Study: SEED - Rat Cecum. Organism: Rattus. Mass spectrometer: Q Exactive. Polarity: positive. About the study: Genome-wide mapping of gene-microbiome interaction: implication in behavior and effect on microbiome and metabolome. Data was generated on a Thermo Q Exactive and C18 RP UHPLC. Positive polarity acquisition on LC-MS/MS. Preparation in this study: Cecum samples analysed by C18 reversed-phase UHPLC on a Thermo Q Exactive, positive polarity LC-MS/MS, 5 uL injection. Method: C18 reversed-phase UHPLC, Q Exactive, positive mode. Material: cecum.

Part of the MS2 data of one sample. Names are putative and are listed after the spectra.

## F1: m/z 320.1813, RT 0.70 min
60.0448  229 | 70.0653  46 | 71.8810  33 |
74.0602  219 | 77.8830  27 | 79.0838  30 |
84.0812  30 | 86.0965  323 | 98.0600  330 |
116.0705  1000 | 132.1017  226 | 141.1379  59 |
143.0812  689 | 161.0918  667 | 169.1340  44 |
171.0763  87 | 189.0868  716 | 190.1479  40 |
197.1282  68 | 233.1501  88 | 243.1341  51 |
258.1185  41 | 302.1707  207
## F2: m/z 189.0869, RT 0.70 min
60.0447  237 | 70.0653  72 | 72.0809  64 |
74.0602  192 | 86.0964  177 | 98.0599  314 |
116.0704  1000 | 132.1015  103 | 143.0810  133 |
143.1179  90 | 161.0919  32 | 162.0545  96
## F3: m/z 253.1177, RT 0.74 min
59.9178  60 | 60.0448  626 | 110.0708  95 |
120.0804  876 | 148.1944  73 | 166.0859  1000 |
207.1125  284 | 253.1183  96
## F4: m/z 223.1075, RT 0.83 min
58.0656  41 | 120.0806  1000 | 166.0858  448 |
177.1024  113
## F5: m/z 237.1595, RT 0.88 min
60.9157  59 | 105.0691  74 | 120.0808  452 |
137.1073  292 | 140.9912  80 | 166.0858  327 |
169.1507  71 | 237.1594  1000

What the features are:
F1 (320.1813): C13H26N3O6+; most likely C13H25N3O6 as [M+H]+. No structure assigned. Class: Carboxylic acids and derivatives.
Ranked candidates for C13H25N3O6 [M+H]+: 11% Ser-Thr-Ile, CCC(C)C(NC(=O)C(NC(=O)C(N)CO)C(C)O)C(=O)O; 10% Ser-Thr-Leu, CC(C)CC(NC(=O)C(NC(=O)C(N)CO)C(C)O)C(=O)O; 79% other
Assigned peaks: 60.0448 = C2H6NO+; 70.0653 = C4H8N+; 74.0602 = C3H8NO+; 86.0965 = C5H12N+; 98.0600 = C5H8NO+; 116.0705 = C5H10NO2+; 132.1017 = C6H14NO2+; 141.1379 = C8H17N2+; 143.0812 = C6H11N2O2+; 161.0918 = C6H13N2O3+; 169.1340 = C9H17N2O+; 171.0763 = C7H11N2O3+; 189.0868 = C7H13N2O4+; 197.1282 = C10H17N2O2+; 233.1501 = C10H21N2O4+ loss of C3H5NO2; 243.1341 = C11H19N2O4+ loss of C2H7NO2; 302.1707 = C13H24N3O5+ loss of H2O
F2 (189.0869): Ion formula C7H13N2O4+; adduct and structure open. (p = 0.99) Possibly an in-source product of F1.
Assigned peaks: 60.0447 = C2H6NO+; 70.0653 = C4H8N+; 72.0809 = C4H10N+; 74.0602 = C3H8NO+; 86.0964 = C5H12N+; 98.0599 = C5H8NO+ loss of C2H5NO3; 116.0704 = C5H10NO2+ loss of C2H3NO2; 143.0810 = C6H11N2O2+ loss of CH2O2
F3 (253.1177): [M+H]+ of C12H16N2O4: Ser-phe, NC(CO)C(=O)NC(Cc1ccccc1)C(=O)O, or an isomer much like it. Class: Carboxylic acids and derivatives.
Ranked candidates for C12H16N2O4 [M+H]+: 93% Ser-phe, NC(CO)C(=O)NC(Cc1ccccc1)C(=O)O; 7% other
Assigned peaks: 60.0448 = C2H6NO+; 120.0804 = C8H10N+; 166.0859 = C9H12NO2+ loss of C3H5NO2; 207.1125 = C11H15N2O2+ loss of CH2O2; 253.1183 = precursor
F4 (223.1075): [M+H]+ of C11H14N2O3: Glycyl-phenylalanine, NCC(=O)NC(Cc1ccccc1)C(=O)O, or an isomer much like it. Class: Carboxylic acids and derivatives. (p = 0.93).
Ranked candidates for C11H14N2O3 [M+H]+: 93% Glycyl-phenylalanine, NCC(=O)NC(Cc1ccccc1)C(=O)O; 7% other
Assigned peaks: 58.0656 = C3H8N+; 120.0806 = C8H10N+; 166.0858 = C9H12NO2+ loss of C2H3NO; 177.1024 = C10H13N2O+ loss of CH2O2
F5 (237.1595): Ion formula C13H21N2O2+; adduct and structure open. (p = 0.98).
Assigned peaks: 105.0691 = C8H9+; 120.0808 = C8H10N+; 137.1073 = C8H13N2+; 166.0858 = C9H12NO2+ loss of C4H9N; 237.1594 = precursor
